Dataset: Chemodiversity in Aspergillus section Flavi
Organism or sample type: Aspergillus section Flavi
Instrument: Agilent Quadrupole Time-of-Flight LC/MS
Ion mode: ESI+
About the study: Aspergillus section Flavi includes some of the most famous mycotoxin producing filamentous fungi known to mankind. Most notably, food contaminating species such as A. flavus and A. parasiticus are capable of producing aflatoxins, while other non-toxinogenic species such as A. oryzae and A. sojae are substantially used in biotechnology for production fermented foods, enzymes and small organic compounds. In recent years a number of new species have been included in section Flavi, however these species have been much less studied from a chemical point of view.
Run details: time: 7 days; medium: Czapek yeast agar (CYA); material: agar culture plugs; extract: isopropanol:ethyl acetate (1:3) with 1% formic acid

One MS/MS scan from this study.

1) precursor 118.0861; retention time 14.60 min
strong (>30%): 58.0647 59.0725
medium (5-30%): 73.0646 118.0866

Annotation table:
1 (118.0861): Ion formula C5H12NO2+; adduct and structure open. Likely class: Carboxylic acids and derivatives. (p = 1.00).
Peak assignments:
58.0647 C3H8N+ loss of C2H4O2
73.0646 C4H9O+ loss of CH3NO
118.0866 precursor
